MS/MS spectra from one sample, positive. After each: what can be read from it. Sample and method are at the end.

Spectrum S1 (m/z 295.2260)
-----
55.0548 -> I=28.2 <C4H7+>
67.0546 -> I=47.8 <C5H7+>
69.0703 -> I=27.4 <C5H9+>
71.0859 -> I=56.0 <C5H11+>
79.0545 -> I=29.0 <C6H7+>
81.0700 -> I=60.1 <C6H9+>
83.0858 -> I=31.0 <C6H11+>
85.0650 -> I=16.8 <C5H9O+>
91.0543 -> I=20.1 <C7H7+>
93.0699 -> I=42.2 <C7H9+>
95.0855 -> I=58.0 <C7H11+>
97.1012 -> I=30.8 <C7H13+>
99.0804 -> I=42.2 <C6H11O+>
107.0856 -> I=43.1 <C8H11+>
109.1013 -> I=40.4 <C8H13+>
119.0857 -> I=26.6 <C9H11+>
121.1013 -> I=25.4
125.0963 -> I=36.5 <C8H13O+>
133.1012 -> I=35.3 <C10H13+>
135.1168 -> I=27.7 <C10H15+>
145.1010 -> I=21.7 <C11H13+>
147.1170 -> I=19.3 <C11H15+>
151.1120 -> I=53.2 <C10H15O+>
163.1114 -> I=26.2 <C11H15O+>
189.1118 -> I=19.9
277.2159 -> I=100.0 <C18H29O2+ (H2O lost)>
278.2198 -> I=19.3
295.2290 -> I=22.4 <C18H31O3+ precursor>
-----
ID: Ion formula C18H31O3+; adduct and structure open. Estimated probability 1.00. Retention 3.5 min.

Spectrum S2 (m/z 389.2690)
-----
81.0701 -> I=16.8 <C6H9+>
93.0699 -> I=14.6 <C7H9+>
95.0855 -> I=27.3 <C7H11+>
105.0699 -> I=11.6 <C8H9+>
107.0856 -> I=18.7 <C8H11+>
109.1013 -> I=14.3 <C8H13+>
119.0855 -> I=16.1 <C9H11+>
121.1012 -> I=16.3
131.0854 -> I=12.5 <C10H11+>
133.1010 -> I=13.4 <C10H13+>
145.1012 -> I=19.6 <C11H13+>
147.1167 -> I=16.6 <C11H15+>
157.1014 -> I=18.4 <C12H13+>
159.1169 -> I=18.9 <C12H15+>
197.1328 -> I=15.9 <C15H17+>
199.1478 -> I=13.4 <C15H19+>
211.1485 -> I=24.4 <C16H19+>
213.1638 -> I=16.9 <C16H21+>
225.1640 -> I=12.6 <C17H21+>
243.1378 -> I=18.6 <C16H19O2+>
271.1696 -> I=11.3 <C18H23O2+>
307.2418 -> I=32.1 <C23H31+ (CH6O4 lost)>
335.2369 -> I=34.5 <C24H31O+ (3 H2O lost)>
353.2475 -> I=100.0 <C24H33O2+ (2 H2O lost)>
354.2510 -> I=25.6
371.2585 -> I=63.0 <C24H35O3+ (H2O lost)>
372.2608 -> I=22.4
389.2726 -> I=13.5 <C24H37O4+ precursor>
-----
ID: Ion formula C24H37O4+; adduct and structure open. Estimated probability 1.00. Retention 3.5 min.

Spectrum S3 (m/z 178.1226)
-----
58.0656 -> I=22.1 <C3H8N+>
91.0542 -> I=12.0 <C7H7+ (C4H9NO lost)>
119.0492 -> I=49.6 <C8H7O+ (C3H9N lost)>
120.0524 -> I=4.3
178.1227 -> I=100.0 <C11H16NO+ precursor>
-----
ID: Ion formula C11H16NO+; adduct and structure open. Estimated probability 1.00. Retention 3.5 min.
Candidates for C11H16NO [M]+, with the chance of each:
(3-formylphenyl)methyl-trimethylazanium, C[N+](C)(C)Cc1cccc(C=O)c1, p=0.34
(2-formylphenyl)methyl-trimethylazanium, C[N+](C)(C)Cc1ccccc1C=O, p=0.27
trimethyl(phenacyl)azanium, C[N+](C)(C)CC(=O)c1ccccc1, p=0.16
(4-formylphenyl)methyl-trimethylazanium, C[N+](C)(C)Cc1ccc(C=O)cc1, p=0.04
something else, p=0.19

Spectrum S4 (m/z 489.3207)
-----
81.0700 -> I=56.8 <C6H9+>
93.0700 -> I=42.9 <C7H9+>
95.0855 -> I=66.1 <C7H11+>
105.0699 -> I=40.5 <C8H9+>
107.0855 -> I=71.5 <C8H11+>
109.1012 -> I=46.0 <C8H13+>
119.0855 -> I=80.1 <C9H11+>
121.1012 -> I=53.5
131.0856 -> I=35.4 <C10H11+>
133.1012 -> I=71.4 <C10H13+>
135.1168 -> I=37.6 <C10H15+>
145.1012 -> I=87.5 <C11H13+>
147.1168 -> I=59.4 <C11H15+>
149.1324 -> I=37.5 <C11H17+>
157.1011 -> I=41.4 <C12H13+>
159.1168 -> I=88.9 <C12H15+>
161.1325 -> I=67.6 <C12H17+>
171.1167 -> I=43.8 <C13H15+>
173.1324 -> I=99.5 <C13H17+>
175.1480 -> I=100.0 <C13H19+>
185.1325 -> I=65.6 <C14H17+>
187.1483 -> I=88.7 <C14H19+>
189.1638 -> I=37.0 <C14H21+>
191.1432 -> I=39.0 <C13H19O+>
193.1586 -> I=47.2 <C13H21O+>
199.1482 -> I=47.7 <C15H19+>
201.1639 -> I=43.8 <C15H21+>
355.2635 -> I=71.2 <C24H35O2+>
-----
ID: Ion C29H45O6+, likely [M+H]+ of C29H44O6; structure open. Estimated probability 0.88. Retention 3.7 min.
Candidates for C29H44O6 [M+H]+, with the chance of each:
CC1(C)CCC2(C(=O)O)CCC3=C(CCC4C3(C)CCC3C4(C)CC(O)C(O)C3(C)C(=O)O)C2C1, p=0.15
something else, p=0.85

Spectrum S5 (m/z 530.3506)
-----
62.0604 -> I=19.9 <C2H8NO+>
70.0656 -> I=5.8 <C4H8N+>
72.0812 -> I=3.5 <C4H10N+>
81.0701 -> I=7.0 <C6H9+>
86.0967 -> I=3.5 <C5H12N+>
93.0701 -> I=8.0 <C7H9+>
95.0857 -> I=10.0 <C7H11+>
107.0858 -> I=8.4 <C8H11+>
109.1012 -> I=11.2 <C8H13+>
116.0709 -> I=3.4 <C5H10NO2+>
119.0858 -> I=8.9 <C9H11+>
121.1012 -> I=6.8
131.0859 -> I=3.6 <C10H11+>
133.1016 -> I=8.8 <C10H13+>
145.1014 -> I=4.1 <C11H13+>
147.1175 -> I=4.2 <C11H15+>
157.1009 -> I=3.3 <C12H13+>
159.1173 -> I=7.7 <C12H15+>
161.1327 -> I=3.8 <C12H17+>
173.1327 -> I=8.0 <C13H17+>
185.1327 -> I=3.7 <C14H17+>
187.1482 -> I=3.9 <C14H19+>
293.2116 -> I=7.1 <C18H29O3+>
397.3109 -> I=3.2
482.3309 -> I=3.4 <C27H48NO4S+ (CH4O2 lost)>
512.3387 -> I=8.9 <C28H50NO5S+ (H2O lost)>
513.3353 -> I=3.2
530.3507 -> I=100.0 <C28H52NO6S+ precursor>
-----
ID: Best ion formula, uncertain: C28H52NO6S+. Estimated probability 0.78. Retention 3.8 min.

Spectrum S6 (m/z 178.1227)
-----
58.0656 -> I=22.6 <C3H8N+>
59.0734 -> I=2.1
91.0542 -> I=12.4 <C7H7+ (C4H9NO lost)>
119.0491 -> I=48.7 <C8H7O+ (C3H9N lost)>
120.0524 -> I=4.2
178.1226 -> I=100.0 <C11H16NO+ precursor>
-----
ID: Ion formula C11H16NO+; adduct and structure open. Likely class: Benzene and substituted derivatives. Estimated probability 1.00. Retention 3.8 min.
Candidates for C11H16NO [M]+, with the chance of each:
(3-formylphenyl)methyl-trimethylazanium, C[N+](C)(C)Cc1cccc(C=O)c1, p=0.34
(2-formylphenyl)methyl-trimethylazanium, C[N+](C)(C)Cc1ccccc1C=O, p=0.27
trimethyl(phenacyl)azanium, C[N+](C)(C)CC(=O)c1ccccc1, p=0.16
(4-formylphenyl)methyl-trimethylazanium, C[N+](C)(C)Cc1ccc(C=O)cc1, p=0.04
something else, p=0.19

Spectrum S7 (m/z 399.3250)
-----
67.0546 -> I=9.1 <C5H7+>
81.0700 -> I=24.9 <C6H9+>
93.0699 -> I=12.9 <C7H9+>
95.0855 -> I=19.5 <C7H11+>
105.0700 -> I=13.3 <C8H9+>
107.0855 -> I=18.0 <C8H11+>
109.1012 -> I=37.0 <C8H13+>
119.0855 -> I=12.8 <C9H11+>
121.1011 -> I=13.4
127.1119 -> I=15.6 <C8H15O+>
133.1012 -> I=13.0 <C10H13+>
135.1169 -> I=9.3 <C10H15+>
145.1011 -> I=24.6 <C11H13+>
147.1167 -> I=12.5 <C11H15+>
157.1011 -> I=8.7 <C12H13+>
159.1169 -> I=22.3 <C12H15+>
171.1163 -> I=10.4 <C13H15+>
173.1322 -> I=11.2 <C13H17+>
199.1480 -> I=10.4 <C15H19+>
201.1637 -> I=9.2 <C15H21+>
213.1635 -> I=15.8 <C16H21+>
227.1793 -> I=11.2 <C17H23+>
241.1946 -> I=8.6 <C18H25+>
255.2111 -> I=14.6 <C19H27+>
363.3037 -> I=12.1 <C27H39+ (2 H2O lost)>
381.3151 -> I=100.0 <C27H41O+ (H2O lost)>
382.3184 -> I=33.3
399.3252 -> I=27.7 <C27H43O2+ precursor>
-----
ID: Ion formula C27H43O2+; adduct and structure open. Likely class: Steroids and steroid derivatives. Estimated probability 1.00. Retention 3.8 min.

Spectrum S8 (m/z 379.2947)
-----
67.0546 -> I=8.9 <C5H7+>
69.0702 -> I=3.2 <C5H9+>
70.0654 -> I=6.5 <C4H8N+>
72.0810 -> I=60.3 <C4H10N+>
81.0700 -> I=9.5 <C6H9+>
93.0698 -> I=4.3 <C7H9+>
95.0854 -> I=12.0 <C7H11+>
97.0647 -> I=3.5 <C6H9O+>
98.0600 -> I=3.5 <C5H8NO+>
107.0854 -> I=3.5 <C8H11+>
109.1011 -> I=8.2 <C8H13+>
113.0595 -> I=4.2 <C6H9O2+>
119.0855 -> I=3.0 <C9H11+>
121.1010 -> I=3.4
133.1010 -> I=3.3 <C10H13+>
147.1167 -> I=2.8 <C11H15+>
152.1069 -> I=2.9 <C9H14NO+>
154.0862 -> I=2.8 <C8H12NO2+>
227.1793 -> I=2.9
245.1896 -> I=5.6 <C17H25O+>
255.1740 -> I=4.0
273.1833 -> I=2.9
344.2580 -> I=14.7 <C22H34NO2+ (H2O + NH3 lost)>
345.2623 -> I=3.9
361.2847 -> I=19.5 <C22H37N2O2+ (H2O lost)>
362.2663 -> I=14.6
363.2719 -> I=4.7
379.2950 -> I=100.0 <C22H39N2O3+ precursor>
-----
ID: Ion C22H39N2O3+, likely [M+H]+ of C22H38N2O3; structure open. Estimated probability 0.84. Retention 3.8 min.

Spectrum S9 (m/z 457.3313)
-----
81.0700 -> I=28.1 <C6H9+>
93.0698 -> I=19.9 <C7H9+>
95.0854 -> I=45.1 <C7H11+>
105.0697 -> I=18.4 <C8H9+>
107.0854 -> I=26.5 <C8H11+>
109.1010 -> I=25.7 <C8H13+>
119.0855 -> I=30.6 <C9H11+>
121.1010 -> I=24.8
131.0853 -> I=16.8 <C10H11+>
133.1009 -> I=26.4 <C10H13+>
135.1165 -> I=17.3 <C10H15+>
145.1010 -> I=27.4 <C11H13+>
147.1168 -> I=30.1 <C11H15+>
149.0961 -> I=62.6 <C10H13O+>
157.1012 -> I=20.2 <C12H13+>
159.1168 -> I=29.2 <C12H15+>
161.1326 -> I=24.2 <C12H17+>
171.1169 -> I=17.3 <C13H15+>
173.1322 -> I=29.0 <C13H17+>
175.1478 -> I=44.8 <C13H19+>
185.1321 -> I=17.9 <C14H17+>
187.1480 -> I=21.7 <C14H19+>
189.1273 -> I=17.8
189.1634 -> I=15.3 <C14H21+>
193.1584 -> I=24.1
201.1638 -> I=15.3
203.1423 -> I=14.1 <C14H19O+>
457.3289 -> I=100.0 <C29H45O4+ precursor>
-----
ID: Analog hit: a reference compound | CC1(C(=O)O)CCC2(C)CCC3(C)C(=C2C1)CC(=O)C1C2(C)CCC(=O)C(C)(C)C2CCC13C | [M+H]+ | delta -12.0000 | -C. 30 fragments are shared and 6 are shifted. Formula C29H44O4, [M+H]+. The scaffold is a hypothesis. Retention 3.8 min.

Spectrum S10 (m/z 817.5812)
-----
81.0700 -> I=5.8 <C6H9+>
95.0855 -> I=4.2 <C7H11+>
109.1011 -> I=4.2 <C8H13+>
121.1011 -> I=4.0
133.1010 -> I=4.6 <C10H13+>
135.1167 -> I=5.4 <C10H15+>
145.1010 -> I=5.7 <C11H13+>
147.1167 -> I=8.5 <C11H15+>
149.1325 -> I=4.1 <C11H17+>
159.1168 -> I=19.2 <C12H15+>
161.1324 -> I=10.5 <C12H17+>
173.1325 -> I=7.0 <C13H17+>
175.1479 -> I=4.2 <C13H19+>
193.1221 -> I=4.0 <C12H17O2+>
199.1478 -> I=5.2 <C15H19+>
213.1636 -> I=5.8 <C16H21+>
319.2414 -> I=5.9 <C24H31+>
337.2519 -> I=14.8 <C24H33O+>
355.2631 -> I=100.0 <C24H35O2+>
356.2662 -> I=22.4
373.2735 -> I=43.9 <C24H37O3+>
374.2767 -> I=10.4
-----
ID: Ion formula C48H81O10+; adduct and structure open. Likely class: Steroids and steroid derivatives. Estimated probability 1.00. Retention 3.9 min.
Candidates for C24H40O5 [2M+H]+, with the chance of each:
Muricholic acid, CC(CCC(=O)O)C1CCC2C3C(O)C(O)C4CC(O)CCC4(C)C3CCC12C, p=0.30
something else, p=0.70

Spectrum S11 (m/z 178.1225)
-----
58.0656 -> I=20.8 <C3H8N+>
59.0733 -> I=1.9
91.0542 -> I=11.4 <C7H7+ (C4H9NO lost)>
119.0491 -> I=45.9 <C8H7O+ (C3H9N lost)>
120.0524 -> I=4.2
178.1226 -> I=100.0 <C11H16NO+ precursor>
-----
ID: Ion formula C11H16NO+; adduct and structure open. Likely class: Benzene and substituted derivatives. Estimated probability 1.00. Retention 3.9 min.
Candidates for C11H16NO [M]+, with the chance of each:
(3-formylphenyl)methyl-trimethylazanium, C[N+](C)(C)Cc1cccc(C=O)c1, p=0.34
(2-formylphenyl)methyl-trimethylazanium, C[N+](C)(C)Cc1ccccc1C=O, p=0.27
trimethyl(phenacyl)azanium, C[N+](C)(C)CC(=O)c1ccccc1, p=0.16
(4-formylphenyl)methyl-trimethylazanium, C[N+](C)(C)Cc1ccc(C=O)cc1, p=0.04
something else, p=0.19

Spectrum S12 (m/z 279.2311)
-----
55.0547 -> I=10.8 <C4H7+>
57.0704 -> I=9.8 <C4H9+>
67.0546 -> I=67.4 <C5H7+>
69.0703 -> I=18.2 <C5H9+>
79.0543 -> I=13.6 <C6H7+>
81.0700 -> I=100.0 <C6H9+>
83.0856 -> I=15.7 <C6H11+>
85.1013 -> I=8.6 <C6H13+>
91.0543 -> I=13.1 <C7H7+>
93.0698 -> I=17.0 <C7H9+>
95.0855 -> I=88.1 <C7H11+>
96.0889 -> I=10.4
107.0855 -> I=22.0 <C8H11+>
109.1011 -> I=37.8 <C8H13+>
113.0959 -> I=10.0 <C7H13O+>
121.1010 -> I=22.7
123.1168 -> I=23.7 <C9H15+>
131.0854 -> I=9.6 <C10H11+>
133.1011 -> I=11.3 <C10H13+>
135.1168 -> I=18.9 <C10H15+>
137.1325 -> I=21.8 <C10H17+>
147.1166 -> I=14.2 <C11H15+>
149.0232 -> I=9.0
149.1324 -> I=9.2 <C11H17+>
151.1480 -> I=8.3 <C11H19+>
173.1326 -> I=12.0
261.2209 -> I=11.0 <C18H29O+ (H2O lost)>
279.2307 -> I=74.3 <C18H31O2+ precursor>
-----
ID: Ion formula C18H31O2+; adduct and structure open. Likely class: Fatty Acyls. Estimated probability 1.00. Retention 4.0 min.

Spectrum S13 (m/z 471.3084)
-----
81.0700 -> I=42.5
93.0698 -> I=30.0 <C7H9+>
95.0854 -> I=93.4 <C7H11+>
105.0698 -> I=25.6 <C8H9+>
107.0854 -> I=54.2 <C8H11+>
109.1011 -> I=34.6 <C8H13+>
119.0854 -> I=53.6 <C9H11+>
121.1010 -> I=70.3
133.1010 -> I=53.5 <C10H13+>
135.1167 -> I=33.4 <C10H15+>
137.0960 -> I=26.9
145.1010 -> I=46.6 <C11H13+>
147.1166 -> I=50.6 <C11H15+>
149.1324 -> I=39.4
159.1167 -> I=58.4 <C12H15+>
161.1324 -> I=41.7 <C12H17+>
163.1480 -> I=76.2 <C12H19+>
173.1324 -> I=63.9 <C13H17+>
175.1479 -> I=69.0 <C13H19+>
187.1479 -> I=100.0 <C14H19+>
189.1635 -> I=42.4 <C14H21+>
191.1428 -> I=39.2 <C13H19O+>
199.1479 -> I=25.1 <C15H19+>
201.1634 -> I=30.4 <C15H21+>
259.1686 -> I=23.9
407.2941 -> I=53.5
425.3050 -> I=45.4 <C28H41O3+ (CH2O2 lost)>
453.2993 -> I=28.8
-----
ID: Level 3: related to the [M+H-H2O]+ ion of Arjungenin, CC1(C)CCC2(C(=O)O)CCC3(C)C(=CCC4C5(C)CC(O)C(O)C(C)(CO)C5CCC43C)C2C1O, with -CH4 (-16.0313 Da). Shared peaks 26, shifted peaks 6. That gives C29H43O5+. The formula is firmer than the structure. Retention 4.0 min.

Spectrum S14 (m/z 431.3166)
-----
81.0700 -> I=24.2 <C6H9+>
93.0698 -> I=11.2 <C7H9+>
95.0855 -> I=39.4 <C7H11+>
105.0699 -> I=16.9 <C8H9+>
107.0855 -> I=19.2 <C8H11+>
109.1012 -> I=19.7 <C8H13+>
119.0855 -> I=15.8 <C9H11+>
121.1012 -> I=22.3
123.0440 -> I=10.1 <C7H7O2+>
131.0850 -> I=10.1 <C10H11+>
133.1013 -> I=15.2 <C10H13+>
135.1167 -> I=14.9 <C10H15+>
145.1011 -> I=24.6 <C11H13+>
147.1168 -> I=23.0 <C11H15+>
149.1323 -> I=12.5 <C11H17+>
159.1167 -> I=35.8 <C12H15+>
161.1326 -> I=24.5 <C12H17+>
173.1326 -> I=20.7 <C13H17+>
175.1479 -> I=12.8 <C13H19+>
199.1478 -> I=12.5 <C15H19+>
201.1637 -> I=9.9 <C15H21+>
213.1636 -> I=14.2 <C16H21+>
227.1795 -> I=12.1 <C17H23+>
241.1945 -> I=11.6 <C18H25+>
255.2097 -> I=17.3 <C19H27+>
395.2939 -> I=27.2 <C27H39O2+ (2 H2O lost)>
413.3048 -> I=100.0 <C27H41O3+ (H2O lost)>
414.3083 -> I=34.3
-----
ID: Ion formula C27H43O4+; adduct and structure open. Likely class: Steroids and steroid derivatives. Estimated probability 1.00. Retention 4.0 min.

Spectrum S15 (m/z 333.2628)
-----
67.0545 -> I=40.9 <C5H7+>
69.0702 -> I=21.6 <C5H9+>
79.0543 -> I=10.3 <C6H7+>
81.0700 -> I=79.9 <C6H9+>
85.1012 -> I=10.8 <C6H13+>
93.0699 -> I=23.5 <C7H9+>
95.0855 -> I=75.2 <C7H11+>
97.1013 -> I=13.4 <C7H13+>
107.0855 -> I=23.1 <C8H11+>
109.1012 -> I=41.6 <C8H13+>
113.0960 -> I=20.4 <C7H13O+>
119.0853 -> I=11.6 <C9H11+>
121.1011 -> I=31.4
123.1168 -> I=27.1 <C9H15+>
133.1011 -> I=17.7 <C10H13+>
135.1166 -> I=17.1 <C10H15+>
137.1325 -> I=19.8 <C10H17+>
142.0261 -> I=24.8
147.1167 -> I=19.2 <C11H15+>
149.1325 -> I=15.2 <C11H17+>
159.1171 -> I=10.8 <C12H15+>
173.1319 -> I=13.7 <C13H17+>
243.2110 -> I=12.3 <C18H27+ (H10O5 lost)>
261.2211 -> I=23.6 <C18H29O+ (H8O4 lost)>
279.2312 -> I=100.0 <C18H31O2+ (3 H2O lost)>
280.2348 -> I=27.4
287.1994 -> I=16.1
315.1949 -> I=14.7
-----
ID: Ion C18H37O5+, likely [M+H]+ of C18H36O5; structure open. Likely class: Fatty Acyls. Estimated probability 0.98. Retention 4.0 min.
Candidates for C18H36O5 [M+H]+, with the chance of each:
CCCCCC(O)C(O)CC(O)CCCCCCCCC(=O)O (in silico), p=0.05
9,10,13-trihydroxystearic acid, CCCCCC(O)CCC(O)C(O)CCCCCCCC(=O)O, p=0.04
9,12,13-trihydroxyoctadecanoic acid, CCCCCC(O)C(O)CCC(O)CCCCCCCC(=O)O (in silico), p=0.03
something else, p=0.88

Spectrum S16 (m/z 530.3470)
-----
69.0701 -> I=21.7 <C5H9+>
70.0655 -> I=52.6 <C4H8N+>
81.0700 -> I=58.0 <C6H9+>
93.0698 -> I=48.6 <C7H9+>
95.0854 -> I=57.2 <C7H11+>
105.0698 -> I=22.3 <C8H9+>
107.0855 -> I=48.2 <C8H11+>
109.1011 -> I=50.0 <C8H13+>
119.0856 -> I=40.1 <C9H11+>
121.1013 -> I=39.9
133.1010 -> I=41.8 <C10H13+>
135.1164 -> I=46.0 <C10H15+>
145.1012 -> I=44.8 <C11H13+>
147.1172 -> I=39.2 <C11H15+>
149.1326 -> I=39.5 <C11H17+>
157.1010 -> I=19.2 <C12H13+>
159.1165 -> I=44.9 <C12H15+>
161.1321 -> I=46.3 <C12H17+>
163.1486 -> I=20.0 <C12H19+>
173.1326 -> I=43.7 <C13H17+>
175.1482 -> I=39.1 <C13H19+>
187.1484 -> I=50.8 <C14H19+>
191.1422 -> I=22.3 <C13H19O+>
213.1637 -> I=19.9 <C16H21+>
219.1741 -> I=79.1 <C15H23O+>
425.3067 -> I=21.2 <C28H41O3+>
484.3398 -> I=24.0 <C30H46NO4+ (CH2O2 lost)>
530.3491 -> I=100.0 <C31H48NO6+ precursor>
-----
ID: Ion formula C31H48NO6+; adduct and structure open. Estimated probability 0.96. Retention 4.0 min.

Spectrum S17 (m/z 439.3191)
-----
81.0700 -> I=75.7 <C6H9+>
93.0699 -> I=40.5 <C7H9+>
95.0855 -> I=100.0 <C7H11+>
105.0699 -> I=50.5 <C8H9+>
107.0855 -> I=91.4 <C8H11+>
109.1012 -> I=54.3 <C8H13+>
119.0855 -> I=60.3 <C9H11+>
121.1011 -> I=62.3
131.0855 -> I=27.2
133.1011 -> I=56.5 <C10H13+>
135.1167 -> I=37.7 <C10H15+>
145.1011 -> I=48.8 <C11H13+>
147.1167 -> I=72.0 <C11H15+>
149.1325 -> I=38.3 <C11H17+>
159.1169 -> I=53.2 <C12H15+>
161.1325 -> I=78.0 <C12H17+>
163.1480 -> I=29.0 <C12H19+>
165.1274 -> I=38.2 <C11H17O+>
173.1325 -> I=60.2 <C13H17+>
175.1479 -> I=39.3 <C13H19+>
187.1480 -> I=42.8 <C14H19+>
191.1428 -> I=47.5 <C13H19O+>
201.1637 -> I=55.5 <C15H21+>
203.1792 -> I=29.7 <C15H23+>
215.1795 -> I=43.2 <C16H23+>
245.1897 -> I=85.3
411.3261 -> I=27.3
439.3201 -> I=39.5 <C29H43O3+ precursor>
-----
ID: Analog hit: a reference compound | CC(=CCCC(C)C1CCC2(C)C3=CCC4C(C)(C)C(=O)CCC4(C)C3CCC12C)C(=O)O | [M+H-H2O]+ | delta +1.9793 | +O -CH2. 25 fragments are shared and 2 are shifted. Ion formula C29H43O3+. The link is tentative. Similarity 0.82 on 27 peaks. Retention 4.0 min.

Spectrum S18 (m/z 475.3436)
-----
81.0700 -> I=47.6 <C6H9+>
93.0698 -> I=36.0 <C7H9+>
95.0855 -> I=100.0 <C7H11+>
105.0698 -> I=41.7 <C8H9+>
107.0855 -> I=86.0 <C8H11+>
109.1012 -> I=80.7 <C8H13+>
119.0855 -> I=80.4 <C9H11+>
121.1012 -> I=60.0
133.1011 -> I=71.6 <C10H13+>
135.1168 -> I=50.0 <C10H15+>
145.1011 -> I=70.3 <C11H13+>
147.1168 -> I=47.5 <C11H15+>
149.1325 -> I=34.6 <C11H17+>
159.1169 -> I=70.0 <C12H15+>
161.1327 -> I=84.9 <C12H17+>
173.1325 -> I=59.7 <C13H17+>
175.1482 -> I=55.8 <C13H19+>
185.1324 -> I=27.9 <C14H17+>
187.1482 -> I=48.2 <C14H19+>
189.1641 -> I=40.8 <C14H21+>
201.1636 -> I=49.1 <C15H21+>
205.1591 -> I=39.2 <C14H21O+>
215.1795 -> I=34.9 <C16H23+>
219.1745 -> I=57.9 <C15H23O+>
331.2263 -> I=28.3 <C21H31O3+>
439.3215 -> I=59.9 <C29H43O3+ (2 H2O lost)>
440.3237 -> I=27.3
457.3330 -> I=53.8 <C29H45O4+ (H2O lost)>
-----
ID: Ion formula C29H47O5+; adduct and structure open. Estimated probability 0.99. Retention 4.1 min.

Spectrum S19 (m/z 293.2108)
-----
67.0546 -> I=24.1 <C5H7+>
69.0702 -> I=12.7 <C5H9+>
79.0544 -> I=14.1 <C6H7+>
81.0701 -> I=34.1 <C6H9+>
83.0855 -> I=18.1 <C6H11+>
91.0542 -> I=32.3 <C7H7+>
93.0699 -> I=23.8 <C7H9+>
95.0490 -> I=12.3 <C6H7O+>
95.0855 -> I=32.6 <C7H11+>
105.0697 -> I=17.7 <C8H9+>
107.0855 -> I=19.8 <C8H11+>
109.1013 -> I=16.6 <C8H13+>
117.0700 -> I=14.7 <C9H9+>
119.0853 -> I=28.3 <C9H11+>
121.1009 -> I=24.0
131.0853 -> I=18.2 <C10H11+>
133.1012 -> I=30.6 <C10H13+>
135.0807 -> I=13.0 <C9H11O+>
145.1013 -> I=23.2 <C11H13+>
147.1168 -> I=22.7 <C11H15+>
149.0963 -> I=20.0 <C10H13O+>
151.1119 -> I=15.2 <C10H15O+>
159.1170 -> I=15.7 <C12H15+>
163.1117 -> I=19.7 <C11H15O+>
173.1321 -> I=12.9 <C13H17+>
275.2000 -> I=100.0 <C18H27O2+ (H2O lost)>
276.2036 -> I=21.6
293.2091 -> I=22.3 <C18H29O3+ precursor>
-----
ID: Ion formula C18H29O3+; adduct and structure open. Estimated probability 1.00. Retention 4.1 min.
Candidates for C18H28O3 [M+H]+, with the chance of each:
FA 18:4+1O, CCC=CCC1C(=O)C=CC1CCCCCCCC(=O)O, p=0.10
something else, p=0.90

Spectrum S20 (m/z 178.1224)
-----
58.0656 -> I=19.5 <C3H8N+>
91.0542 -> I=11.1 <C7H7+ (C4H9NO lost)>
119.0491 -> I=46.7 <C8H7O+ (C3H9N lost)>
120.0524 -> I=3.8
178.1226 -> I=100.0 <C11H16NO+ precursor>
-----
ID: Ion formula C11H16NO+; adduct and structure open. Estimated probability 1.00. Retention 4.1 min.
Candidates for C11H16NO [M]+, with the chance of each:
(3-formylphenyl)methyl-trimethylazanium, C[N+](C)(C)Cc1cccc(C=O)c1, p=0.34
(2-formylphenyl)methyl-trimethylazanium, C[N+](C)(C)Cc1ccccc1C=O, p=0.27
trimethyl(phenacyl)azanium, C[N+](C)(C)CC(=O)c1ccccc1, p=0.16
(4-formylphenyl)methyl-trimethylazanium, C[N+](C)(C)Cc1ccc(C=O)cc1, p=0.04
something else, p=0.19

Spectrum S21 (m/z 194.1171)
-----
57.0703 -> I=3.8 <C4H9+>
58.0656 -> I=17.2 <C3H8N+>
67.0545 -> I=2.2 <C5H7+>
69.0701 -> I=2.5 <C5H9+>
79.0542 -> I=2.2 <C6H7+>
81.0700 -> I=5.2 <C6H9+>
89.0596 -> I=2.7
93.0698 -> I=3.9 <C7H9+>
95.0854 -> I=3.9 <C7H11+ (C4H5NO2 lost)>
105.0698 -> I=2.9 <C8H9+ (C3H7NO2 lost)>
107.0489 -> I=2.6 <C7H7O+ (C4H9NO lost)>
107.0857 -> I=3.3 <C8H11+ (C3H5NO2 lost)>
109.1011 -> I=3.9 <C8H13+ (C3H3NO2 lost)>
119.0854 -> I=3.3 <C9H11+ (C2H5NO2 lost)>
121.1011 -> I=3.1
123.1170 -> I=3.6 <C9H15+ (C2HNO2 lost)>
133.1009 -> I=4.4 <C10H13+ (CH3NO2 lost)>
135.0440 -> I=54.0 <C8H7O2+ (C3H9N lost)>
135.1163 -> I=5.0 <C10H15+ (CHNO2 lost)>
136.0474 -> I=4.7
145.0285 -> I=5.2
149.1325 -> I=4.3
177.0545 -> I=8.3
194.1173 -> I=100.0 <C11H16NO2+ precursor>
-----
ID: Ion formula C11H16NO2+; adduct and structure open. Estimated probability 1.00. Retention 4.1 min.
Candidates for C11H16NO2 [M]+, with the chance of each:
(4-carboxyphenyl)methyl-trimethylazanium, C[N+](C)(C)Cc1ccc(C(=O)O)cc1, p=0.15
something else, p=0.85

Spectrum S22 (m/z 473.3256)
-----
95.0855 -> I=21.2 <C7H11+>
97.0648 -> I=100.0 <C6H9O+>
105.0699 -> I=18.3 <C8H9+>
107.0855 -> I=18.0 <C8H11+>
119.0855 -> I=31.4 <C9H11+>
121.1011 -> I=23.1
131.0853 -> I=16.6 <C10H11+>
133.1011 -> I=32.0 <C10H13+>
135.1166 -> I=16.2 <C10H15+>
145.1011 -> I=23.1 <C11H13+>
147.1167 -> I=21.8 <C11H15+>
157.1012 -> I=22.5 <C12H13+>
159.1168 -> I=63.8 <C12H15+>
161.1324 -> I=54.0 <C12H17+>
171.1167 -> I=16.1 <C13H15+>
173.1324 -> I=45.2 <C13H17+>
175.1480 -> I=24.4 <C13H19+>
187.1480 -> I=20.2 <C14H19+>
191.1429 -> I=15.6 <C13H19O+>
199.1479 -> I=37.9 <C15H19+>
201.1636 -> I=19.2 <C15H21+>
213.1639 -> I=16.6 <C16H21+>
217.1587 -> I=19.0 <C15H21O+>
397.2733 -> I=49.6 <C26H37O3+ (C3H8O2 lost)>
437.3045 -> I=20.1 <C29H41O3+ (2 H2O lost)>
455.3154 -> I=49.4 <C29H43O4+ (H2O lost)>
456.3183 -> I=17.8
473.3265 -> I=16.8 <C29H45O5+ precursor>
-----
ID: Ion formula C29H45O5+; adduct and structure open. Estimated probability 1.00. Retention 4.1 min.

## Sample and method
Sample origin: Mus musculus
Acquired on: Q Exactive
Preparation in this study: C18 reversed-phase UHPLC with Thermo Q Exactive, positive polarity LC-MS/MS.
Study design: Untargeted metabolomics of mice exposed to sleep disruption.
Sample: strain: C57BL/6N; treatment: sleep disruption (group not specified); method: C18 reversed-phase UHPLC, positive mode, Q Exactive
Project: ONR MouseStudy
Accession: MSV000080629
